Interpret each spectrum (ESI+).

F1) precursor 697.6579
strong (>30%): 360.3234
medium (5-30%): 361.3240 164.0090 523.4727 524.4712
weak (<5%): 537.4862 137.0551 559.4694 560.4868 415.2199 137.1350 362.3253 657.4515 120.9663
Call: Composition C44H86N2NaO2+; not identified further. Another ion of the same compound would help confirm this. Confidence 0.93. Retention 506 s.
Peak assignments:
  360.3234 = C22H43NNaO+

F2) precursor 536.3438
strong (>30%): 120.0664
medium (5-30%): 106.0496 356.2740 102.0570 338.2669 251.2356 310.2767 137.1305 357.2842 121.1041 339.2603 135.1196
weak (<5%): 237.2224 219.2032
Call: Composition C26H50NO10+; not identified further. Confidence 0.91. Retention 272 s.
Peak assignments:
  106.0496 = C3H8NO3+
  120.0664 = C4H10NO3+
  237.2224 = C16H29O+
  251.2356 = C17H31O+
  310.2767 = C19H36NO2+
  338.2669 = C20H36NO3+

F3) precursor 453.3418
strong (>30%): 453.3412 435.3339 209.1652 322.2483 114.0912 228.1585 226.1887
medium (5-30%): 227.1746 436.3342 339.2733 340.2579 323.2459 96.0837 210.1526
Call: Composition C24H45N4O4+; not identified further. Confidence 0.99. Retention 183 s.
Peak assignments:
  114.0912 = C6H12NO+
  209.1652 = C12H21N2O+
  227.1746 = C12H23N2O2+
  322.2483 = C18H32N3O2+
  323.2459 = C17H31N4O2+
  339.2733 = C18H35N4O2+
  340.2579 = C18H34N3O3+
  435.3339 = C24H43N4O3+ (loss of H2O)
  453.3412 = C24H45N4O4+ (precursor)

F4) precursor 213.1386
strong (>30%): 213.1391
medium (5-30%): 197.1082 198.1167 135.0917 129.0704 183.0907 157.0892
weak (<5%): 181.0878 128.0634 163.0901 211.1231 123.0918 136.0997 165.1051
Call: Ion C14H17N2+, likely [M+H]+ of C14H16N2; structure open. Confidence 0.94. Retention 273 s.
Peak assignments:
  123.0918 = C7H11N2+ (loss of C7H6)
  129.0704 = C10H9+ (loss of C4H8N2)
  135.0917 = C8H11N2+ (loss of C6H6)
  183.0907 = C12H11N2+ (loss of C2H6)
  197.1082 = C13H13N2+ (loss of CH4)
  213.1391 = C14H17N2+ (precursor)
Candidates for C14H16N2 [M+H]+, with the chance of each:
  2-benzyl-3,5,6-trimethylpyrazine, Cc1nc(C)c(Cc2ccccc2)nc1C (in silico) (0.21)
  other (0.79)

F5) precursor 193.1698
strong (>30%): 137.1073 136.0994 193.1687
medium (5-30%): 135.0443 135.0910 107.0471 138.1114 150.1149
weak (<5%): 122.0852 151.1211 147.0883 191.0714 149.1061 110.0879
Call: Ion C12H21N2+, likely [M+H]+ of C12H20N2; structure open. Likely class: Diazines. Confidence 0.98. Retention 290 s.
Peak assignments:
  135.0910 = C8H11N2+ (loss of C4H10)
  137.1073 = C8H13N2+ (loss of C4H8)
  193.1687 = C12H21N2+ (precursor)
Candidates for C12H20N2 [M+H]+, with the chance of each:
  Pyrazine, trimethyl(3-methylbutyl)-, Cc1nc(C)c(CCC(C)C)nc1C (0.49)
  2,3,5-Trimethyl-6-(2-methylbutyl)pyrazine, CCC(C)Cc1nc(C)c(C)nc1C (0.15)
  other (0.36)

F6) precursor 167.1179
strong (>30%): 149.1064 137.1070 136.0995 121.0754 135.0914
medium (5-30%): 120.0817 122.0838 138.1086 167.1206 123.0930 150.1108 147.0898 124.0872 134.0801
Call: Ion C9H15N2O+, likely [M+H]+ of C9H14N2O; structure open. Likely class: Diazines. Confidence 0.97. Retention 68 s.
Peak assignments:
  120.0817 = C8H10N+ (loss of CH5NO)
  121.0754 = C7H9N2+ (loss of C2H6O)
  123.0930 = C7H11N2+ (loss of C2H4O)
  135.0914 = C8H11N2+ (loss of CH4O)
  137.1070 = C8H13N2+ (loss of CH2O)
  149.1064 = C9H13N2+ (loss of H2O)
Candidates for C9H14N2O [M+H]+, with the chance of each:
  2-(3,5,6-trimethylpyrazin-2-yl)ethanol, Cc1nc(C)c(CCO)nc1C (0.18)
  other (0.82)

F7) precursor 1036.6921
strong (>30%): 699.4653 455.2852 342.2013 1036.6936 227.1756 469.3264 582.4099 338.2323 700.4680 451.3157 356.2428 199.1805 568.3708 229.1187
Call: Ion C53H94N7O13+, likely [M+H]+ of C53H93N7O13; structure open. Likely class: Peptidomimetics. Confidence 0.91. Retention 463 s.
Peak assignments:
  199.1805 = C11H23N2O+
  227.1756 = C12H23N2O2+
  1036.6936 = C53H94N7O13+ (precursor)

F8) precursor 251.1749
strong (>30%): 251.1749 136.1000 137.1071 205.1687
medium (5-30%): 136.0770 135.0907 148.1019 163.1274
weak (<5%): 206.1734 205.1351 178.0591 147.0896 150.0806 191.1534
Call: Ion C14H23N2O2+, likely [M+H]+ of C14H22N2O2; structure open. Likely class: Carboxylic acids and derivatives. Confidence 0.95. Retention 202 s.
Peak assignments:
  135.0907 = C8H11N2+
  136.0770 = C8H10NO+
  137.1071 = C8H13N2+
  205.1351 = C12H17N2O+ (loss of C2H6O)
  205.1687 = C13H21N2+ (loss of CH2O2)
  251.1749 = C14H23N2O2+ (precursor)

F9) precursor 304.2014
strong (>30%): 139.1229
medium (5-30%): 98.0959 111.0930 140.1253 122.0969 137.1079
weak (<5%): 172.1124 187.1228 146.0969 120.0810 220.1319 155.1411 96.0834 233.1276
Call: Ion C17H26N3O2+, likely [M+H]+ of C17H25N3O2; structure open. Confidence 0.84. Retention 191 s.
Peak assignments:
  98.0959 = C6H12N+
  111.0930 = C6H11N2+
  120.0810 = C8H10N+
  122.0969 = C8H12N+
  137.1079 = C8H13N2+
  139.1229 = C8H15N2+
  146.0969 = C10H12N+
  172.1124 = C12H14N+
  187.1228 = C12H15N2+
  220.1319 = C13H18NO2+ (loss of C4H8N2)

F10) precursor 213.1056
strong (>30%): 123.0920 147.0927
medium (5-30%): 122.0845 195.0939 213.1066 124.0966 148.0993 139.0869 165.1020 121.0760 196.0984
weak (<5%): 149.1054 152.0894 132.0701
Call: Ion C10H17N2OS+, likely [M+H]+ of C10H16N2OS; structure open. Likely class: Diazines. Confidence 0.97. Retention 179 s.
Peak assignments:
  121.0760 = C7H9N2+ (loss of C3H8OS)
  123.0920 = C7H11N2+ (loss of C3H6OS)
  139.0869 = C7H11N2O+ (loss of C3H6S)
  147.0927 = C9H11N2+ (loss of CH6OS)
  165.1020 = C9H13N2O+ (loss of CH4S)
  195.0939 = C10H15N2S+ (loss of H2O)
  213.1066 = C10H17N2OS+ (precursor)

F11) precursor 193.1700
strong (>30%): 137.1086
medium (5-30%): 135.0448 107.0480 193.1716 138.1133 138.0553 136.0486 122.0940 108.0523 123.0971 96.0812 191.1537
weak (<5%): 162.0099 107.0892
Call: Composition C12H21N2+; not identified further. Confidence 0.99. Retention 69 s.
Peak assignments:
  96.0812 = C6H10N+ (loss of C6H11N)
  137.1086 = C8H13N2+ (loss of C4H8)
  193.1716 = C12H21N2+ (precursor)

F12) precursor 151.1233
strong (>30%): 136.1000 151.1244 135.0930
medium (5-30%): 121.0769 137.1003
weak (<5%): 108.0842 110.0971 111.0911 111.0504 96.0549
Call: Ion C9H15N2+, likely [M+H]+ of C9H14N2; structure open. Likely class: Diazines. Confidence 0.98. Retention 166 s.
Peak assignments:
  110.0971 = C7H12N+ (loss of C2H3N)
  121.0769 = C7H9N2+ (loss of C2H6)
  135.0930 = C8H11N2+ (loss of CH4)
  151.1244 = C9H15N2+ (precursor)
Candidates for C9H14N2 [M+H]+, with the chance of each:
  2-ethyl-3,5,6-trimethylpyrazine, CCc1nc(C)c(C)nc1C (0.15)
  3,5-diethyl-2-methylpyrazine, CCc1cnc(C)c(CC)n1 (0.07)
  Diethylmethyl pyrazine, CCc1ncc(C)nc1CC (0.06)
  2,5-diethyl-3-methylpyrazine, CCc1cnc(CC)c(C)n1 (0.04)
  other (0.68)

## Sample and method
Sample origin: Bacillus subtilis
Acquired on: maXis
Genotype: morphotype T
Strain: EA-CB0015
Project: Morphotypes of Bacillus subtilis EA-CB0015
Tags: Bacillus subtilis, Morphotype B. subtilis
